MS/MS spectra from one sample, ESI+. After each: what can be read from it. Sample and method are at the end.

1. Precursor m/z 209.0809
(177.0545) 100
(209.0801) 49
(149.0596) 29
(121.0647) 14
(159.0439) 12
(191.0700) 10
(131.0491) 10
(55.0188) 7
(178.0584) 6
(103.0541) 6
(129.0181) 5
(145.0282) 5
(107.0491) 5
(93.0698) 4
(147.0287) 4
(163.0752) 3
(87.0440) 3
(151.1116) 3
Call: Ion formula C11H13O4+; adduct and structure open. RT 0.4 min.
Assigned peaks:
- 93.0698 = C7H9+
- 103.0541 = C8H7+
- 107.0491 = C7H7O+
- 121.0647 = C8H9O+ loss of C3H4O3
- 129.0181 = C5H5O4+ loss of C6H8
- 131.0491 = C9H7O+ loss of C2H6O3
- 145.0282 = C9H5O2+ loss of C2H8O2
- 149.0596 = C9H9O2+ loss of C2H4O2
- 159.0439 = C10H7O2+ loss of CH6O2
- 177.0545 = C10H9O3+ loss of CH4O
- 191.0700 = C11H11O3+ loss of H2O
- 209.0801 = precursor

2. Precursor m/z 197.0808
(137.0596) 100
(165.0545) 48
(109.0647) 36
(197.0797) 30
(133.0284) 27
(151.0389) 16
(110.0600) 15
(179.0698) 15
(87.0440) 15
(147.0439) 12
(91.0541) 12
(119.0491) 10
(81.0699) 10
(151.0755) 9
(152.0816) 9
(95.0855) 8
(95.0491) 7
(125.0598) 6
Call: Ion formula C10H13O4+; adduct and structure open. RT 0.4 min.
Assigned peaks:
- 81.0699 = C6H9+
- 87.0440 = C4H7O2+
- 91.0541 = C7H7+
- 95.0491 = C6H7O+
- 95.0855 = C7H11+
- 109.0647 = C7H9O+ loss of C3H4O3
- 119.0491 = C8H7O+ loss of C2H6O3
- 125.0598 = C7H9O2+ loss of C3H4O2
- 133.0284 = C8H5O2+ loss of C2H8O2
- 137.0596 = C8H9O2+ loss of C2H4O2
- 147.0439 = C9H7O2+ loss of CH6O2
- 151.0389 = C8H7O3+ loss of C2H6O
- 151.0755 = C9H11O2+ loss of CH2O2
- 165.0545 = C9H9O3+ loss of CH4O
- 179.0698 = C10H11O3+ loss of H2O
- 197.0797 = precursor

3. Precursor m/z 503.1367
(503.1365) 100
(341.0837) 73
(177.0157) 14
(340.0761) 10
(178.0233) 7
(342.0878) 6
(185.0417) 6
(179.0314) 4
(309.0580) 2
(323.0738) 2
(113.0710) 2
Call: Likely formula C19H28O14 ([M+Na]+, ion C19H28NaO14+). Class: Organooxygen compounds. RT 0.5 min.
Assigned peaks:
- 177.0157 = C7H6NaO4+
- 179.0314 = C7H8NaO4+
- 185.0417 = C6H10NaO5+
- 340.0761 = C13H17NaO9+•
- 341.0837 = C13H18NaO9+
- 503.1365 = precursor
Possible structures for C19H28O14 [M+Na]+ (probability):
- COc1cc(O)cc(OC2OC(CO)C(O)C(O)C2O)c1OC1OC(CO)C(O)C(O)C1O (in silico), p=0.11
- COc1c(OC2OC(CO)C(O)C(O)C2O)ccc(OC2OC(CO)C(O)C(O)C2O)c1O (in silico), p=0.04
- COc1cc(OC2OC(CO)C(O)C(O)C2O)cc(O)c1OC1OC(CO)C(O)C(O)C1O (in silico), p=0.04
- other, p=0.81

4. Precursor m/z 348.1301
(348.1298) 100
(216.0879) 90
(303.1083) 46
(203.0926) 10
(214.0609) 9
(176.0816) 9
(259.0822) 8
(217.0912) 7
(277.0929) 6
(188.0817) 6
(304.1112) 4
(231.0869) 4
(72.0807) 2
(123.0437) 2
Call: [M+H]+ of C15H17N5O5: Kinetin Riboside, OCC1OC(n2cnc3c(NCc4ccco4)ncnc32)C(O)C1O, or an isomer much like it. RT 0.5 min.
Assigned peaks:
- 176.0816 = C9H10N3O+
- 188.0817 = C10H10N3O+
- 203.0926 = C10H11N4O+
- 214.0609 = C11H8N3O2+
- 216.0879 = C10H10N5O+
- 231.0869 = C11H11N4O2+
- 259.0822 = C12H11N4O3+ loss of C3H7NO2
- 277.0929 = C12H13N4O4+ loss of C3H5NO
- 303.1083 = C14H15N4O4+ loss of CH3NO
- 348.1298 = precursor
Possible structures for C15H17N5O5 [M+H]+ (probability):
- Kinetin Riboside, OCC1OC(n2cnc3c(NCc4ccco4)ncnc32)C(O)C1O, p=0.48
- CC#Cc1nc(N)c2c(C(N)=O)cn(C3OC(CO)C(O)C3O)c2n1, p=0.06
- other, p=0.46

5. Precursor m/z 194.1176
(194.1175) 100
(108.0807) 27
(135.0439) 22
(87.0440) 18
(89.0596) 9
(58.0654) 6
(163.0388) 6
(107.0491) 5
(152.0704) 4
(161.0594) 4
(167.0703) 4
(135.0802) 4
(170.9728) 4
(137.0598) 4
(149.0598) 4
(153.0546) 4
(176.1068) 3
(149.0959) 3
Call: Ion formula C11H16NO2+; adduct and structure open. RT 0.5 min.
Assigned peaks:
- 58.0654 = C3H8N+
- 87.0440 = C4H7O2+
- 107.0491 = C7H7O+ loss of C4H9NO
- 108.0807 = C7H10N+ loss of C4H6O2
- 135.0439 = C8H7O2+ loss of C3H9N
- 135.0802 = C9H11O+ loss of C2H5NO
- 137.0598 = C8H9O2+ loss of C3H7N
- 149.0598 = C9H9O2+ loss of C2H7N
- 149.0959 = C10H13O+ loss of CH3NO
- 152.0704 = C8H10NO2+ loss of C3H6
- 176.1068 = C11H14NO+ loss of H2O
- 194.1175 = precursor

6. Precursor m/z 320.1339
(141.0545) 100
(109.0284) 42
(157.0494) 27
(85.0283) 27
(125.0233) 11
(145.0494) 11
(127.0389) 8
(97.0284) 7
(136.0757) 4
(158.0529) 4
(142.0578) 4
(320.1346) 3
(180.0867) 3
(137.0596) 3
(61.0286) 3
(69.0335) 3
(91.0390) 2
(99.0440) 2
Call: Ion formula C13H22NO8+; adduct and structure open. Class: Organooxygen compounds. RT 0.5 min.
Assigned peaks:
- 85.0283 = C4H5O2+
- 97.0284 = C5H5O2+
- 109.0284 = C6H5O2+
- 125.0233 = C6H5O3+
- 127.0389 = C6H7O3+
- 141.0545 = C7H9O3+
- 145.0494 = C6H9O4+
- 157.0494 = C7H9O4+
- 320.1346 = precursor

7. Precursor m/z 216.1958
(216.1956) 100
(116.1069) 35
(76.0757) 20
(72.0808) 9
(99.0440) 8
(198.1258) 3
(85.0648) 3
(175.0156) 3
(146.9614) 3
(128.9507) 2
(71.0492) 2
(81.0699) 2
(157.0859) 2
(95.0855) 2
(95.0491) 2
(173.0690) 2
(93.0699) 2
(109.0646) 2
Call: Likely formula C12H25NO2 ([M+H]+, ion C12H26NO2+). RT 0.5 min.
Assigned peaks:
- 71.0492 = C4H7O+
- 72.0808 = C4H10N+
- 76.0757 = C3H10NO+
- 81.0699 = C6H9+
- 85.0648 = C5H9O+
- 93.0699 = C7H9+
- 95.0491 = C6H7O+
- 95.0855 = C7H11+
- 99.0440 = C5H7O2+
- 109.0646 = C7H9O+
- 116.1069 = C6H14NO+
- 216.1956 = precursor
Possible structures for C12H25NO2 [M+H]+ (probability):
- 1-(2-hydroxypropyl)-2,2,6,6-tetramethylpiperidin-4-ol, CC(O)CN1C(C)(C)CC(O)CC1(C)C, p=0.07
- 1-(3-hydroxypropyl)-2,2,6,6-tetramethylpiperidin-4-ol, CC1(C)CC(O)CC(C)(C)N1CCCO (in silico), p=0.05
- other, p=0.88

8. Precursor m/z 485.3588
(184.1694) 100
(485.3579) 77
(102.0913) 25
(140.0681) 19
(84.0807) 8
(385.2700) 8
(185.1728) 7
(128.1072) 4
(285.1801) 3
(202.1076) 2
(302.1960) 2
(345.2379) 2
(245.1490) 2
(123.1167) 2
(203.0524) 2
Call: Likely formula C26H48N2O6 ([M+H]+, ion C26H49N2O6+). RT 0.6 min.
Assigned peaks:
- 84.0807 = C5H10N+
- 102.0913 = C5H12NO+
- 184.1694 = C11H22NO+
- 385.2700 = C20H37N2O5+
- 485.3579 = precursor
Possible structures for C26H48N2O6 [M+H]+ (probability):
- CC1(C)CC(OC(=O)CCC(=O)OC2CC(C)(C)N(CCO)C(C)(C)C2)CC(C)(C)N1CCO, p=0.49
- CCON1C(C)(C)CC(OC(=O)CCC(=O)OC2CC(C)(C)N(OCC)C(C)(C)C2)CC1(C)C, p=0.05
- other, p=0.46

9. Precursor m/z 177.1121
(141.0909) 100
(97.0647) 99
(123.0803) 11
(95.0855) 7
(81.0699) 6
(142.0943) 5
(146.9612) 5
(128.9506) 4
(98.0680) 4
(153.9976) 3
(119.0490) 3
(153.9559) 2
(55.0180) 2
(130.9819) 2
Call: Likely formula C8H16O4 ([M+H]+, ion C8H17O4+). RT 0.6 min.
Assigned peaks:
- 81.0699 = C6H9+ loss of C2H8O4
- 95.0855 = C7H11+ loss of CH6O4
- 97.0647 = C6H9O+ loss of C2H8O3
- 123.0803 = C8H11O+ loss of 3 H2O
- 141.0909 = C8H13O2+ loss of 2 H2O
Possible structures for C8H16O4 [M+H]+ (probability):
- CC(O)C1(O)CCC(O)OC1C (in silico), p=0.18
- 2,3-Dihydropyrenophorolic acid, CC(O)CCC(O)CCC(=O)O, p=0.04
- other, p=0.78

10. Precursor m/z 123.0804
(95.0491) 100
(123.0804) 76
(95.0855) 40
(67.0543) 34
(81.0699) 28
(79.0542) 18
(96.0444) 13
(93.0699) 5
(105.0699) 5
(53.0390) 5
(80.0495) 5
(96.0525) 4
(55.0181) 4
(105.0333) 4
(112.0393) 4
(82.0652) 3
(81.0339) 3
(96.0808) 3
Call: Ion formula C8H11O+; adduct and structure open. RT 0.6 min.
Assigned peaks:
- 53.0390 = C4H5+ loss of C4H6O
- 67.0543 = C5H7+ loss of C3H4O
- 79.0542 = C6H7+ loss of C2H4O
- 81.0699 = C6H9+ loss of C2H2O
- 93.0699 = C7H9+ loss of CH2O
- 95.0491 = C6H7O+ loss of C2H4
- 95.0855 = C7H11+ loss of CO
- 105.0699 = C8H9+ loss of H2O
- 123.0804 = precursor

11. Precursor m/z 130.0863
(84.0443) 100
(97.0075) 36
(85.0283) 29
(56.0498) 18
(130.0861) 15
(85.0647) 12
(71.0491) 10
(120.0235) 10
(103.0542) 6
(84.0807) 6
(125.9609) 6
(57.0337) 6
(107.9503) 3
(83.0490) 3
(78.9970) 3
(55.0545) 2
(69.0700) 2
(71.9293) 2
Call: Ion formula C6H12NO2+; adduct and structure open. RT 0.6 min.
Assigned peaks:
- 56.0498 = C3H6N+ loss of C3H6O2
- 57.0337 = C3H5O+ loss of C3H7NO
- 71.0491 = C4H7O+ loss of C2H5NO
- 84.0443 = C4H6NO+ loss of C2H6O
- 84.0807 = C5H10N+ loss of CH2O2
- 85.0283 = C4H5O2+ loss of C2H7N
- 85.0647 = C5H9O+ loss of CH3NO
- 130.0861 = precursor

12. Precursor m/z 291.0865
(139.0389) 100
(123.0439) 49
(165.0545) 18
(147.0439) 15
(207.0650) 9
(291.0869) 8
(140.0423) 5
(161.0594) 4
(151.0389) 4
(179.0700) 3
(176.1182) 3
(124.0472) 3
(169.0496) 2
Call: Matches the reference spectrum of epicatechin. Formula C15H14O6, ion [M+H]+, structure Oc1cc(O)c2c(c1)OC(c1ccc(O)c(O)c1)C(O)C2. Could also be 3`,4,4`,5,7-Pentahydroxyflavan (Oc1cc(O)c2c(c1)OC(c1ccc(O)c(O)c1)CC2O). RT 0.6 min.
Assigned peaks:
- 123.0439 = C7H7O2+
- 139.0389 = C7H7O3+
- 147.0439 = C9H7O2+
- 151.0389 = C8H7O3+
- 161.0594 = C10H9O2+
- 165.0545 = C9H9O3+
- 169.0496 = C8H9O4+
- 179.0700 = C10H11O3+
- 207.0650 = C11H11O4+ loss of C4H4O2
- 291.0869 = precursor

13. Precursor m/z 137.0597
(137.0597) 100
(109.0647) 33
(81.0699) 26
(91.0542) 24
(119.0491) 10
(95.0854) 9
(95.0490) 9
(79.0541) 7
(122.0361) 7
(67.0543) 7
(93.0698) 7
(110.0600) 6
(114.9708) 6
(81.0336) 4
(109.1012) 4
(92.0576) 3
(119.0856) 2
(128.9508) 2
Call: Ion formula C8H9O2+; adduct and structure open. RT 0.7 min.
Assigned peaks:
- 67.0543 = C5H7+ loss of C3H2O2
- 79.0541 = C6H7+ loss of C2H2O2
- 81.0336 = C5H5O+ loss of C3H4O
- 81.0699 = C6H9+ loss of C2O2
- 91.0542 = C7H7+ loss of CH2O2
- 93.0698 = C7H9+ loss of CO2
- 95.0490 = C6H7O+ loss of C2H2O
- 109.0647 = C7H9O+ loss of CO
- 119.0491 = C8H7O+ loss of H2O
- 122.0361 = C7H6O2+•
- 137.0597 = precursor

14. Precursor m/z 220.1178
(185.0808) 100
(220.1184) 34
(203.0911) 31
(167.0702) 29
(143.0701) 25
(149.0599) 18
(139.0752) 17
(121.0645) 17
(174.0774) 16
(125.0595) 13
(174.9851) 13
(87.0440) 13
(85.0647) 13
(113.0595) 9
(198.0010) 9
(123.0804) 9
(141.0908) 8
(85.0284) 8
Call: Ion formula C9H18NO5+; adduct and structure open. RT 0.7 min.
Assigned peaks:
- 85.0284 = C4H5O2+
- 85.0647 = C5H9O+
- 87.0440 = C4H7O2+
- 113.0595 = C6H9O2+
- 121.0645 = C8H9O+ loss of CH9NO4
- 123.0804 = C8H11O+ loss of CH7NO4
- 125.0595 = C7H9O2+ loss of C2H9NO3
- 139.0752 = C8H11O2+ loss of CH7NO3
- 141.0908 = C8H13O2+ loss of CH5NO3
- 143.0701 = C7H11O3+ loss of C2H7NO2
- 149.0599 = C9H9O2+ loss of H9NO3
- 167.0702 = C9H11O3+ loss of 2 H2O + NH3
- 185.0808 = C9H13O4+ loss of H2O + NH3
- 203.0911 = C9H15O5+ loss of NH3
- 220.1184 = precursor

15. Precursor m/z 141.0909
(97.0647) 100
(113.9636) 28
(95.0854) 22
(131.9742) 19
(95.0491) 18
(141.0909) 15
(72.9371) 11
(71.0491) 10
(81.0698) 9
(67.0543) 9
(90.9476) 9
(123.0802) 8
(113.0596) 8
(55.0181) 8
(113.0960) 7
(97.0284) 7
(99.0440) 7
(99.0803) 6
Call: Ion formula C8H13O2+; adduct and structure open. RT 0.7 min.
Assigned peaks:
- 55.0181 = C3H3O+ loss of C5H10O
- 67.0543 = C5H7+ loss of C3H6O2
- 71.0491 = C4H7O+ loss of C4H6O
- 81.0698 = C6H9+ loss of C2H4O2
- 95.0491 = C6H7O+ loss of C2H6O
- 95.0854 = C7H11+ loss of CH2O2
- 97.0284 = C5H5O2+ loss of C3H8
- 97.0647 = C6H9O+ loss of C2H4O
- 99.0440 = C5H7O2+ loss of C3H6
- 99.0803 = C6H11O+ loss of C2H2O
- 113.0596 = C6H9O2+ loss of C2H4
- 113.0960 = C7H13O+ loss of CO
- 123.0802 = C8H11O+ loss of H2O
- 141.0909 = precursor

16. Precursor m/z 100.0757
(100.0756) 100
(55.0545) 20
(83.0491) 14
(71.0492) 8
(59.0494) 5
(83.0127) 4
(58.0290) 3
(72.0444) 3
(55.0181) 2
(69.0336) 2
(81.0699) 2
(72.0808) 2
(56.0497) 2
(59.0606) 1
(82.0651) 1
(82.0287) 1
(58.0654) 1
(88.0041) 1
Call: Ion formula C5H10NO+; adduct and structure open. RT 0.7 min.
Assigned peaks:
- 55.0181 = C3H3O+ loss of C2H7N
- 55.0545 = C4H7+ loss of CH3NO
- 56.0497 = C3H6N+ loss of C2H4O
- 58.0290 = C2H4NO+ loss of C3H6
- 58.0654 = C3H8N+ loss of C2H2O
- 59.0494 = C3H7O+ loss of C2H3N
- 69.0336 = C4H5O+ loss of CH5N
- 71.0492 = C4H7O+ loss of CH3N
- 72.0444 = C3H6NO+ loss of C2H4
- 72.0808 = C4H10N+ loss of CO
- 82.0651 = C5H8N+ loss of H2O
- 83.0491 = C5H7O+ loss of NH3
- 100.0756 = precursor

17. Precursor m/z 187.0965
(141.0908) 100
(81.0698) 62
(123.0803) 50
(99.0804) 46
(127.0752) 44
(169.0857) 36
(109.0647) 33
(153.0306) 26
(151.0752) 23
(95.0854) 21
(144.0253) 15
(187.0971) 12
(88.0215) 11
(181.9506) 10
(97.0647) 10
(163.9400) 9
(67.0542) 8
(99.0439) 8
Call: Likely formula C9H14O4 ([M+H]+, ion C9H15O4+). RT 0.8 min.
Assigned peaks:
- 67.0542 = C5H7+
- 81.0698 = C6H9+
- 95.0854 = C7H11+ loss of C2H4O4
- 97.0647 = C6H9O+ loss of C3H6O3
- 99.0439 = C5H7O2+ loss of C4H8O2
- 99.0804 = C6H11O+ loss of C3H4O3
- 109.0647 = C7H9O+ loss of C2H6O3
- 123.0803 = C8H11O+ loss of CH2O2 + H2O
- 127.0752 = C7H11O2+ loss of C2H4O2
- 141.0908 = C8H13O2+ loss of CH2O2
- 151.0752 = C9H11O2+ loss of 2 H2O
- 169.0857 = C9H13O3+ loss of H2O
- 187.0971 = precursor

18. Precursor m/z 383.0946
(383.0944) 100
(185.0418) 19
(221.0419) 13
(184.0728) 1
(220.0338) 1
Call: Likely formula C15H20O10 ([M+Na]+, ion C15H20NaO10+). RT 0.8 min.
Assigned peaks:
- 185.0418 = C6H10NaO5+
- 221.0419 = C9H10NaO5+
- 383.0944 = precursor
Possible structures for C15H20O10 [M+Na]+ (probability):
- Glucosyringic acid, COc1cc(C(=O)O)cc(OC)c1OC1OC(CO)C(O)C(O)C1O, p=0.14
- Benzoic acid + 1O, 2MeO, O-Hex, COc1cc(C(=O)OC2OC(CO)C(O)C(O)C2O)cc(OC)c1O, p=0.08
- COc1cc(C(=O)OC2OC(CO)C(O)C(O)C2O)cc(O)c1OC, p=0.03
- other, p=0.75

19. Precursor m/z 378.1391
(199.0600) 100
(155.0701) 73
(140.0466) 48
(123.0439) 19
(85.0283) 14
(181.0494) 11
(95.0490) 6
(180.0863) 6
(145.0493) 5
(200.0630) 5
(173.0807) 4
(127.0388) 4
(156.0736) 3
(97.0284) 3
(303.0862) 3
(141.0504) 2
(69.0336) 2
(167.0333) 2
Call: [M+NH4]+ of C15H20O10: Glucosyringic acid, COc1cc(C(=O)O)cc(OC)c1OC1OC(CO)C(O)C(O)C1O, or an isomer much like it. Class: Tannins. RT 0.8 min.
Assigned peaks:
- 85.0283 = C4H5O2+
- 95.0490 = C6H7O+
- 123.0439 = C7H7O2+
- 127.0388 = C6H7O3+
- 140.0466 = C7H8O3+•
- 145.0493 = C6H9O4+
- 155.0701 = C8H11O3+
- 173.0807 = C8H13O4+
- 180.0863 = C6H14NO5+
- 181.0494 = C9H9O4+
- 199.0600 = C9H11O5+
Possible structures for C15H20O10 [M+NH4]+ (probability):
- Glucosyringic acid, COc1cc(C(=O)O)cc(OC)c1OC1OC(CO)C(O)C(O)C1O, p=0.40
- Benzoic acid + 1O, 2MeO, O-Hex, COc1cc(C(=O)OC2OC(CO)C(O)C(O)C2O)cc(OC)c1O, p=0.12
- other, p=0.48

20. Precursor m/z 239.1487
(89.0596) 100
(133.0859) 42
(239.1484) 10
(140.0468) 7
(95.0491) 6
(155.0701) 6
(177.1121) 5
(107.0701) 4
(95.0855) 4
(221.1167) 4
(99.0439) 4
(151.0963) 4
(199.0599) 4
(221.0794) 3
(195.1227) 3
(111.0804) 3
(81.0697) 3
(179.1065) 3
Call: Ion formula C10H23O6+; adduct and structure open. Possibly formed in the source. RT 0.8 min.
Assigned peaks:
- 89.0596 = C4H9O2+
- 95.0491 = C6H7O+
- 95.0855 = C7H11+
- 107.0701 = C4H11O3+
- 133.0859 = C6H13O3+
- 155.0701 = C8H11O3+ loss of C2H12O3
- 177.1121 = C8H17O4+ loss of C2H6O2
- 239.1484 = precursor

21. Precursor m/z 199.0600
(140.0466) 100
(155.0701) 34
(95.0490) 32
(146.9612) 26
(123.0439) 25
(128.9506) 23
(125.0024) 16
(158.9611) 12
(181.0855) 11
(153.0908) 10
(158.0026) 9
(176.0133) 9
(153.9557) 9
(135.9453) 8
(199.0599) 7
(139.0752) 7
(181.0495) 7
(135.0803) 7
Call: Likely formula C9H10O5 ([M+H]+, ion C9H11O5+). Class: Benzene and substituted derivatives. RT 0.8 min.
Assigned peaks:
- 95.0490 = C6H7O+
- 123.0439 = C7H7O2+ loss of C2H4O3
- 140.0466 = C7H8O3+•
- 155.0701 = C8H11O3+ loss of CO2
- 181.0495 = C9H9O4+ loss of H2O
- 199.0599 = precursor
Possible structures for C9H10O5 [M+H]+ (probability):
- Syringic acid, COc1cc(C(=O)O)cc(OC)c1O, p=0.30
- 3-Hydroxy-4,5-dimethoxybenzoic acid, COc1cc(C(=O)O)cc(O)c1OC, p=0.24
- other, p=0.46

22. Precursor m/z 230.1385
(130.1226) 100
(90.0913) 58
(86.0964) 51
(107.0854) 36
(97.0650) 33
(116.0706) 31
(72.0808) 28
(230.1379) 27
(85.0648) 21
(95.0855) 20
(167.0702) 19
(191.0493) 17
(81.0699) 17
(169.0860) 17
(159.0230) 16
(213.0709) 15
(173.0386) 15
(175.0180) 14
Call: Ion formula C11H20NO4+; adduct and structure open. RT 0.8 min.
Assigned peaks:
- 81.0699 = C6H9+
- 85.0648 = C5H9O+
- 95.0855 = C7H11+
- 97.0650 = C6H9O+
- 107.0854 = C8H11+
- 167.0702 = C9H11O3+ loss of C2H9NO
- 169.0860 = C9H13O3+ loss of C2H7NO
- 230.1379 = precursor

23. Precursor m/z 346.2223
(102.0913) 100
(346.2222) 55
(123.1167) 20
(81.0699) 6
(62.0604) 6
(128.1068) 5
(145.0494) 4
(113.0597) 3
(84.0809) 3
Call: Ion formula C17H32NO6+; adduct and structure open. RT 0.9 min.
Assigned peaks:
- 62.0604 = C2H8NO+
- 81.0699 = C6H9+
- 102.0913 = C5H12NO+
- 123.1167 = C9H15+
- 128.1068 = C7H14NO+
- 346.2222 = precursor

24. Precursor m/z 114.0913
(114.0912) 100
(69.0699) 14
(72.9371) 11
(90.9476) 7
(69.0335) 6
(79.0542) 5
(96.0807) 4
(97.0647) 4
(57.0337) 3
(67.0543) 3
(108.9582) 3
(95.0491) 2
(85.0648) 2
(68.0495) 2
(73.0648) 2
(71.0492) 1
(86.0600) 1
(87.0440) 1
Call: Ion formula C6H12NO+; adduct and structure open. RT 0.9 min.
Assigned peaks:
- 57.0337 = C3H5O+ loss of C3H7N
- 67.0543 = C5H7+ loss of CH5NO
- 68.0495 = C4H6N+ loss of C2H6O
- 69.0335 = C4H5O+ loss of C2H7N
- 69.0699 = C5H9+ loss of CH3NO
- 71.0492 = C4H7O+ loss of C2H5N
- 73.0648 = C4H9O+ loss of C2H3N
- 79.0542 = C6H7+ loss of H2O + NH3
- 85.0648 = C5H9O+ loss of CH3N
- 86.0600 = C4H8NO+ loss of C2H4
- 96.0807 = C6H10N+ loss of H2O
- 97.0647 = C6H9O+ loss of NH3
- 114.0912 = precursor

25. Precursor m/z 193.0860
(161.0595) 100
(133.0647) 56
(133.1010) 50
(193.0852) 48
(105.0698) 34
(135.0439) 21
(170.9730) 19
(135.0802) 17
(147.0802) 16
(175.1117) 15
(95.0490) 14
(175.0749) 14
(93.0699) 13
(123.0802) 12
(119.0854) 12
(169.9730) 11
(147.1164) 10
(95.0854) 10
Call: Ion formula C11H13O3+; adduct and structure open. RT 1.0 min.
Assigned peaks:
- 93.0699 = C7H9+
- 95.0490 = C6H7O+ loss of C5H6O2
- 95.0854 = C7H11+ loss of C4H2O3
- 105.0698 = C8H9+ loss of C3H4O3
- 119.0854 = C9H11+ loss of C2H2O3
- 123.0802 = C8H11O+ loss of C3H2O2
- 133.0647 = C9H9O+ loss of C2H4O2
- 135.0439 = C8H7O2+ loss of C3H6O
- 135.0802 = C9H11O+ loss of C2H2O2
- 147.0802 = C10H11O+ loss of CH2O2
- 161.0595 = C10H9O2+ loss of CH4O
- 175.0749 = C11H11O2+ loss of H2O
- 193.0852 = precursor

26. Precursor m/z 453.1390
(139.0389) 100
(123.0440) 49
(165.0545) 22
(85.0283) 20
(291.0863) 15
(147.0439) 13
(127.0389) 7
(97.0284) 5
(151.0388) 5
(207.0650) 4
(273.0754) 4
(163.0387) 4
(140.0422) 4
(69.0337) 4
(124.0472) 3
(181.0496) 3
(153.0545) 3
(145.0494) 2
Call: Likely formula C21H24O11 ([M+H]+, ion C21H25O11+). Class: Flavonoids. RT 1.0 min.
Assigned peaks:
- 85.0283 = C4H5O2+
- 97.0284 = C5H5O2+
- 123.0440 = C7H7O2+
- 127.0389 = C6H7O3+
- 139.0389 = C7H7O3+
- 147.0439 = C9H7O2+
- 151.0388 = C8H7O3+
- 165.0545 = C9H9O3+
- 207.0650 = C11H11O4+
- 273.0754 = C15H13O5+
- 291.0863 = C15H15O6+
Possible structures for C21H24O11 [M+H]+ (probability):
- Catechin 7-O-glucopyranoside, OCC1OC(Oc2cc(O)c3c(c2)OC(c2ccc(O)c(O)c2)C(O)C3)C(O)C(O)C1O, p=0.50
- Catechin-5-O-glucoside, OCC1OC(Oc2cc(O)cc3c2CC(O)C(c2ccc(O)c(O)c2)O3)C(O)C(O)C1O, p=0.17
- Catechin 4'-O-glucopyranoside, OCC1OC(Oc2ccc(C3Oc4cc(O)cc(O)c4CC3O)cc2O)C(O)C(O)C1O, p=0.07
- Catechin 3'-glucoside, OCC1OC(Oc2cc(C3Oc4cc(O)cc(O)c4CC3O)ccc2O)C(O)C(O)C1O, p=0.05
- other, p=0.21

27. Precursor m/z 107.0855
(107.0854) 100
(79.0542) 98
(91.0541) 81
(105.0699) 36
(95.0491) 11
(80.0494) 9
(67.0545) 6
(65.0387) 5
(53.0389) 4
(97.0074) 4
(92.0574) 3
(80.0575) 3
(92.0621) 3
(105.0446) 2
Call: Ion formula C8H11+; adduct and structure open. RT 1.0 min.
Assigned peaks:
- 53.0389 = C4H5+ loss of C4H6
- 65.0387 = C5H5+ loss of C3H6
- 67.0545 = C5H7+ loss of C3H4
- 79.0542 = C6H7+ loss of C2H4
- 91.0541 = C7H7+ loss of CH4
- 107.0854 = precursor

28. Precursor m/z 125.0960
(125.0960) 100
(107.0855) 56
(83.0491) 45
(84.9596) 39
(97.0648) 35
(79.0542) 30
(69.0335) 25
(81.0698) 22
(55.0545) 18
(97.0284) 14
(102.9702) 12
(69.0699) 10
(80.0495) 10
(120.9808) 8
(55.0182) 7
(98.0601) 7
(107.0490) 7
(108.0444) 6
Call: Ion formula C8H13O+; adduct and structure open. Possibly formed in the source. RT 1.0 min.
Assigned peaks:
- 55.0182 = C3H3O+ loss of C5H10
- 55.0545 = C4H7+ loss of C4H6O
- 69.0335 = C4H5O+ loss of C4H8
- 69.0699 = C5H9+ loss of C3H4O
- 79.0542 = C6H7+ loss of C2H6O
- 81.0698 = C6H9+ loss of C2H4O
- 83.0491 = C5H7O+ loss of C3H6
- 97.0648 = C6H9O+ loss of C2H4
- 107.0855 = C8H11+ loss of H2O

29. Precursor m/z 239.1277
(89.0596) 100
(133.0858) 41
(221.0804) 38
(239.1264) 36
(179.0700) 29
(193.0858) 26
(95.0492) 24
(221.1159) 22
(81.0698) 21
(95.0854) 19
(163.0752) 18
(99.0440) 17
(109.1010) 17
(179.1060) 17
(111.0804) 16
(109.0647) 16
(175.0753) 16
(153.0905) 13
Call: Likely formula C13H18O4 ([M+H]+, ion C13H19O4+). RT 1.0 min.
Assigned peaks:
- 81.0698 = C6H9+
- 89.0596 = C4H9O2+
- 95.0492 = C6H7O+
- 95.0854 = C7H11+
- 99.0440 = C5H7O2+
- 109.0647 = C7H9O+
- 109.1010 = C8H13+
- 111.0804 = C7H11O+
- 133.0858 = C6H13O3+
- 153.0905 = C9H13O2+ loss of C4H6O2
- 163.0752 = C10H11O2+ loss of C3H8O2
- 175.0753 = C11H11O2+ loss of C2H8O2
- 179.0700 = C10H11O3+ loss of C3H8O
- 179.1060 = C11H15O2+ loss of C2H4O2
- 193.0858 = C11H13O3+ loss of C2H6O
- 239.1264 = precursor

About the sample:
Source given for the study: built environment
Mass spectrometer: Q Exactive
Preparation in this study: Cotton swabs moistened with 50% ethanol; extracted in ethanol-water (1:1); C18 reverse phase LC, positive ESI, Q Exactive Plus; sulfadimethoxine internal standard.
Method: C18 positive ESI Q Exactive Plus
Extract: 50% ethanol
Dataset: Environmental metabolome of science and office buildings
Keywords: built environment
